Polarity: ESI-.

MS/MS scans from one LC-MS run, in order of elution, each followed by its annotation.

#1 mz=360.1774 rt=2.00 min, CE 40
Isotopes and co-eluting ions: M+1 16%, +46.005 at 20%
102.0556/2289(C4H8NO2-) 128.0341/6591(C5H6NO3-) 130.0857/835(C6H12NO2-) 146.0447/1891(C5H8NO4-) 169.0970/1316(C8H13N2O2-) 187.1079/1830(C8H15N2O3-) 231.1339/1276(C10H19N2O4-) 316.1531/1093 342.1317/785 360.1777/9999(C15H26N3O7- precursor)
Interpretation: Likely formula C15H27N3O7 ([M-H]-, ion C15H26N3O7-).
Ranked candidates for C15H27N3O7 [M-H]-: Thr-Ile-Glu, CCC(C)C(NC(=O)C(N)C(C)O)C(=O)NC(CCC(=O)O)C(=O)O, p=6%; Thr-Leu-Glu, CC(C)CC(NC(=O)C(N)C(C)O)C(=O)NC(CCC(=O)O)C(=O)O, p=5%; none of these, p=89%

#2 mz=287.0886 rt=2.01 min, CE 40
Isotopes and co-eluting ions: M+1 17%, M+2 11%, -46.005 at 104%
71.0128/3449(C3H3O2-) 87.0078/2903(C3H3O3-) 102.0549/4775(C4H8NO2-) 114.0555/3608(C5H8NO2-) 115.0030/3147(C4H3O4-) 128.0341/9999(C5H6NO3-) 140.0339/8691(C6H6NO3-) 158.0450/3276(C6H8NO4-) 214.0363/5356 287.0871/9325(C11H15N2O7- precursor)
Interpretation: The ion is C11H15N2O7-. Likely class: Carboxylic acids and derivatives.

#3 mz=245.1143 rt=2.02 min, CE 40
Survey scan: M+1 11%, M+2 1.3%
113.0349/951(C4H5N2O2-) 116.0705/837(C5H10NO2-) 126.0422/679 127.0503/809(C5H7N2O2-) 130.0861/9999(C6H12NO2-) 153.0660/612(C7H9N2O2-) 183.1128/927(C9H15N2O2-) 201.0699/1344 227.1030/3806(C10H15N2O4-) 245.1181/1128
Interpretation: Likely formula C10H18N2O5 ([M-H]-, ion C10H17N2O5-).
Ranked candidates for C10H18N2O5 [M-H]-: aspartylleucine, CC(C)CC(NC(=O)C(N)CC(=O)O)C(=O)O, p=16%; Asp-Ile, CCC(C)C(NC(=O)C(N)CC(=O)O)C(=O)O, p=14%; none of these, p=70%

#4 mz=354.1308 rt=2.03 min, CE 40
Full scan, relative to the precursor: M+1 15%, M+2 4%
82.0288/978(C4H4NO-) 102.0549/2490(C4H8NO2-) 127.0501/803(C5H7N2O2-) 128.0340/9999(C5H6NO3-) 146.0445/1714(C5H8NO4-) 179.0455/1006(C8H7N2O3-) 181.0965/1025(C9H13N2O2-) 199.1071/798(C9H15N2O3-) 225.0875/1280(C10H13N2O4-) 354.1295/5551(C15H20N3O7- precursor)
Interpretation: Likely formula C15H21N3O7 ([M-H]-, ion C15H20N3O7-).
Ranked candidates for C15H21N3O7 [M-H]-: O=C(O)CCC(NC(=O)C1CCCN1C(=O)C1CCC(=O)N1)C(=O)O (in silico), p=23%; none of these, p=77%

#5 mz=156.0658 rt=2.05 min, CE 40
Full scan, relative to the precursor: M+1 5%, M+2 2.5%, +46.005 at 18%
82.0648/150(C5H8N-) 99.9242/65 114.0548/568(C5H8NO2-) 156.0654/9999(C7H10NO3- precursor)
Interpretation: The ion is C7H10NO3-. Possibly formed in the source.
